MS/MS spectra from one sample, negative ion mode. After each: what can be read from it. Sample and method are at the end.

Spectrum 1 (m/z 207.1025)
85.066 / 0.120 <C5H9O->
91.019 / 0.077
93.034 / 1.000 <C6H5O->
137.024 / 0.907 <C7H5O3- (loss of C5H10)>
179.937 / 0.063
207.103 / 0.767 <C12H15O3- precursor>
Result: C12H15O3-; most likely C12H16O3 as [M-H]-. No structure assigned. Likely class: Benzene and substituted derivatives. (p = 1.00). Retention time: 1068 s. Energy setting: 40.
Chance of each structure for C12H16O3 [M-H]-: Isoamyl salicylate, CC(C)CCOC(=O)c1ccccc1O 0.36; Amyl salicylate, CCCCCOC(=O)c1ccccc1O 0.21; 2-methylbutyl 2-hydroxybenzoate, CCC(C)COC(=O)c1ccccc1O 0.04; something else 0.39

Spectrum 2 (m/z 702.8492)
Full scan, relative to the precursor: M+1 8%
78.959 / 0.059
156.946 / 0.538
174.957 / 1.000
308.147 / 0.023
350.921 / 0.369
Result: Unassigned. Retention time: 1069 s. Energy setting: 40.

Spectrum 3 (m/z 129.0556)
58.994 / 0.481
59.014 / 0.380 <C2H3O2- (loss of C4H6O)>
85.029 / 0.946 <C4H5O2- (loss of C2H4O)>
111.045 / 0.508 <C6H7O2- (loss of H2O)>
114.972 / 0.349
129.056 / 1.000 <C6H9O3- precursor>
Result: The ion is C6H9O3-. (p = 0.99). Retention time: 1069 s. Energy setting: 40.

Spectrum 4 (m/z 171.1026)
59.013 / 0.098 <C2H3O2->
78.959 / 0.161
96.960 / 0.190
109.066 / 0.078 <C7H9O- (loss of C2H6O2)>
127.076 / 0.639 <C7H11O2- (loss of C2H4O)>
127.112 / 0.201 <C8H15O- (loss of CO2)>
171.104 / 1.000 <C9H15O3- precursor>
Result: The ion is C9H15O3-. (p = 0.99). Retention time: 1070 s. Energy setting: 40.

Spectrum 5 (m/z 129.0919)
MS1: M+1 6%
57.034 / 0.016 <C3H5O- (loss of C4H8O)>
59.013 / 0.015 <C2H3O2- (loss of C5H10)>
68.996 / 0.020
85.029 / 0.030 <C4H5O2- (loss of C3H8)>
118.039 / 0.014
119.907 / 0.014
129.092 / 1.000 <C7H13O2- precursor>
Result: C7H13O2-; most likely C7H14O2 as [M-H]-. No structure assigned. Likely class: Fatty Acyls. (p = 0.93). Retention time: 1070 s. Energy setting: 40.
Chance of each structure for C7H14O2 [M-H]-: 3,4-dimethyl valeric acid, CC(C)C(C)CC(=O)O 0.06; 2,2-Dimethylpentanoic acid, CCCC(C)(C)C(=O)O 0.06; CCCC(C)CC(=O)O 0.04; something else 0.84

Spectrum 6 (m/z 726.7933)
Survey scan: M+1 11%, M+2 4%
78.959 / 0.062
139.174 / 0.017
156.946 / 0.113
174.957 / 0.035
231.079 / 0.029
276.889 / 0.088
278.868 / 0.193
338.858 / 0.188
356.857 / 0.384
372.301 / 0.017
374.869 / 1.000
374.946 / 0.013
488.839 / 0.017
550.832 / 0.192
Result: No confident match or formula. Retention time: 1070 s. Energy setting: 40.

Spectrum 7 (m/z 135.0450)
90.923 / 0.065
90.934 / 0.296
92.025 / 0.062
93.035 / 0.321 <C6H5O- (loss of C2H2O)>
107.050 / 0.448 <C7H7O- (loss of CO)>
109.942 / 0.280
135.045 / 1.000 <C8H7O2- precursor>
Result: C8H7O2-; most likely C8H8O2 as [M-H]-. No structure assigned. Likely class: Benzene and substituted derivatives. (p = 1.00). Retention time: 1072 s. Energy setting: 40.
Chance of each structure for C8H8O2 [M-H]-: Phenylacetic acid, O=C(O)Cc1ccccc1 0.13; 2-Hydroxyacetophenone, O=C(CO)c1ccccc1 0.13; 2'-Hydroxyacetophenone, CC(=O)c1ccccc1O 0.06; 3-Hydroxyacetophenone, CC(=O)c1cccc(O)c1 0.04; Methyl benzoate, COC(=O)c1ccccc1 0.03; something else 0.61

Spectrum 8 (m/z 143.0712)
73.029 / 0.418 <C3H5O2- (loss of C4H6O)>
99.082 / 0.649 <C6H11O- (loss of CO2)>
99.926 / 0.633
143.072 / 1.000 <C7H11O3- precursor>
Result: The ion is C7H11O3-. (p = 0.99). Retention time: 1072 s. Energy setting: 40.

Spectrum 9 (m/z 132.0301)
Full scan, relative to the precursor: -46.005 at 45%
67.030 / 0.158
88.040 / 1.000 <C3H6NO2- (loss of CO2)>
91.030 / 0.350
115.003 / 0.197 <C4H3O4- (loss of NH3)>
132.030 / 0.204 <C4H6NO4- precursor>
Result: The ion is C4H6NO4-. Likely class: Carboxylic acids and derivatives. (p = 1.00). Retention time: 1073 s. Energy setting: 40.

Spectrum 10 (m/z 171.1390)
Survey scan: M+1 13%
59.013 / 0.008 <C2H3O2->
78.959 / 0.015
85.029 / 0.007 <C4H5O2- (loss of C6H14)>
94.905 / 0.008
96.960 / 0.021
109.065 / 0.007 <C7H9O- (loss of C3H10O)>
125.096 / 0.009 <C8H13O- (loss of C2H6O)>
127.076 / 0.073 <C7H11O2- (loss of C3H8)>
127.113 / 0.019 <C8H15O- (loss of C2H4O)>
171.139 / 1.000 <C10H19O2- precursor>
Result: C10H19O2-; most likely C10H20O2 as [M-H]-. No structure assigned. (p = 0.97). Retention time: 1074 s. Energy setting: 40.

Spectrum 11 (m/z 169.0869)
78.959 / 0.141
125.097 / 1.000 <C8H13O- (loss of CO2)>
169.086 / 0.143 <C9H13O3- precursor>
Result: C9H13O3-; most likely C9H14O3 as [M-H]-. No structure assigned. (p = 0.91). Retention time: 1074 s. Energy setting: 40.

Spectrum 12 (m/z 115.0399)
71.014 / 0.192 <C3H3O2- (loss of C2H4O)>
71.050 / 1.000 <C4H7O- (loss of CO2)>
97.029 / 0.175 <C5H5O2- (loss of H2O)>
97.931 / 0.429
109.035 / 0.166
115.040 / 0.522 <C5H7O3- precursor>
Result: C5H7O3-; most likely C5H8O3 as [M-H]-. No structure assigned. (p = 0.98). Retention time: 1075 s. Energy setting: 40.
Chance of each structure for C5H8O3 [M-H]-: Levulinic acid, CC(=O)CCC(=O)O 0.37; 5-oxopentanoate, O=CCCCC(=O)O 0.08; 2-Oxopentanoic acid, CCCC(=O)C(=O)O 0.04; something else 0.51

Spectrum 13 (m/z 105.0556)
59.014 / 1.000 <C2H3O2- (loss of C2H6O)>
61.029 / 0.470 <C2H5O2- (loss of C2H4O)>
80.891 / 0.126
Result: C4H9O3-; most likely C4H10O3 as [M-H]-. No structure assigned. (p = 0.96). Retention time: 1076 s. Energy setting: 40.
Chance of each structure for C4H10O3 [M-H]-: Diethylene glycol, OCCOCCO 0.41; 2-hydroperoxybutan-1-ol, CCC(CO)OO 0.14; 1-Deoxy-threitol, CC(O)C(O)CO 0.12; something else 0.33

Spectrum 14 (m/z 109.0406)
67.030 / 1.000 <C3H3N2- (loss of C2H2O)>
82.030 / 0.341 <C4H4NO- (loss of HCN)>
90.924 / 0.357
109.041 / 0.948 <C5H5N2O- precursor>
Result: C5H5N2O-; most likely C5H6N2O as [M-H]-. No structure assigned. (p = 0.99). Retention time: 1078 s. Energy setting: 40.
Chance of each structure for C5H6N2O [M-H]-: 1-Acetylimidazole, CC(=O)n1ccnc1 0.30; 1-acetylaziridine-2-carbonitrile, CC(=O)N1CC1C#N 0.10; N-[(Z)-2-cyanoethenyl]acetamide, CC(=O)NC=CC#N 0.07; N-(1-cyanoethenyl)acetamide, C=C(C#N)NC(C)=O 0.04; something else 0.49

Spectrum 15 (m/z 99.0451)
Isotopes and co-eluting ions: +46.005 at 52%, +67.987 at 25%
57.034 / 1.000 <C3H5O- (loss of C2H2O)>
80.963 / 0.174
99.045 / 0.543 <C5H7O2- precursor>
Result: C5H7O2-; most likely C5H8O2 as [M-H]-. No structure assigned. (p = 0.97). Retention time: 1078 s. Energy setting: 40.
Chance of each structure for C5H8O2 [M-H]-: penta-1,4-diene-2,4-diol, C=C(O)CC(=C)O 0.30; something else 0.70

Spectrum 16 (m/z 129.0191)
57.034 / 0.663 <C3H5O- (loss of C2O3)>
59.014 / 0.632 <C2H3O2- (loss of C3H2O2)>
68.995 / 0.459
71.034 / 0.344
85.029 / 1.000 <C4H5O2- (loss of CO2)>
115.925 / 0.397
129.020 / 0.414 <C5H5O4- precursor>
Result: The ion is C5H5O4-. (p = 1.00). Retention time: 1079 s. Energy setting: 40.

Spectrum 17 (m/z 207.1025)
66.062 / 0.067
85.066 / 0.096 <C5H9O->
93.034 / 1.000 <C6H5O->
137.024 / 0.967 <C7H5O3- (loss of C5H10)>
207.102 / 0.650 <C12H15O3- precursor>
Result: C12H15O3-; most likely C12H16O3 as [M-H]-. No structure assigned. Likely class: Benzene and substituted derivatives. (p = 1.00). Retention time: 1079 s. Energy setting: 40.
Chance of each structure for C12H16O3 [M-H]-: Isoamyl salicylate, CC(C)CCOC(=O)c1ccccc1O 0.35; Amyl salicylate, CCCCCOC(=O)c1ccccc1O 0.21; 2-methylbutyl 2-hydroxybenzoate, CCC(C)COC(=O)c1ccccc1O 0.04; something else 0.40

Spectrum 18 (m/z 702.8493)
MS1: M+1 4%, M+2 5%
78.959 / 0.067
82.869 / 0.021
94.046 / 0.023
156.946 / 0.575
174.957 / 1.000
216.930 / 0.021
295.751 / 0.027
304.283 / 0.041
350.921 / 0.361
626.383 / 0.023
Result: No annotation. Retention time: 1080 s. Energy setting: 40.

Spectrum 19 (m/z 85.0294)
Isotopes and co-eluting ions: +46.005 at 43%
57.034 / 0.073 <C3H5O- (loss of CO)>
69.989 / 0.070
85.029 / 1.000 <C4H5O2- precursor>
Result: The ion is C4H5O2-. Another ion of the same compound would help confirm this. (p = 0.98). Retention time: 1081 s. Energy setting: 40.

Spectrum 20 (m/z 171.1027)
71.050 / 0.090 <C4H7O->
78.959 / 0.091
96.960 / 0.279
127.076 / 0.716 <C7H11O2- (loss of C2H4O)>
127.113 / 0.222 <C8H15O- (loss of CO2)>
153.091 / 0.111 <C9H13O2- (loss of H2O)>
171.104 / 1.000 <C9H15O3- precursor>
Result: The ion is C9H15O3-. (p = 0.99). Retention time: 1081 s. Energy setting: 40.

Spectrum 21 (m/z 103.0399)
57.034 / 1.000 <C3H5O- (loss of CH2O2)>
59.014 / 0.538 <C2H3O2- (loss of C2H4O)>
70.927 / 0.453
71.050 / 0.430
103.040 / 0.818 <C4H7O3- precursor>
Result: The ion is C4H7O3-. (p = 1.00). Retention time: 1081 s. Energy setting: 40.

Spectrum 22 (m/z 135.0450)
90.924 / 0.084
90.933 / 0.266
91.055 / 0.053 <C7H7- (loss of CO2)>
91.931 / 0.086
93.035 / 0.303 <C6H5O- (loss of C2H2O)>
107.050 / 0.420 <C7H7O- (loss of CO)>
109.942 / 0.204
135.045 / 1.000 <C8H7O2- precursor>
Result: C8H7O2-; most likely C8H8O2 as [M-H]-. No structure assigned. Likely class: Benzene and substituted derivatives. (p = 0.98). Retention time: 1084 s. Energy setting: 40.
Chance of each structure for C8H8O2 [M-H]-: Phenylacetic acid, O=C(O)Cc1ccccc1 0.13; 2-Hydroxyacetophenone, O=C(CO)c1ccccc1 0.13; 2'-Hydroxyacetophenone, CC(=O)c1ccccc1O 0.06; 3-Hydroxyacetophenone, CC(=O)c1cccc(O)c1 0.04; Methyl benzoate, COC(=O)c1ccccc1 0.03; something else 0.61

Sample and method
MS platform: Thermo Q Exactive HF-X Orbitrap
This injection: run type: pooled QC; method: data-dependent MS/MS, negative mode; chromatography: HILIC; SeQuant ZIC- pHILIC (150 x 2.1mm,5um); material: Brain
Data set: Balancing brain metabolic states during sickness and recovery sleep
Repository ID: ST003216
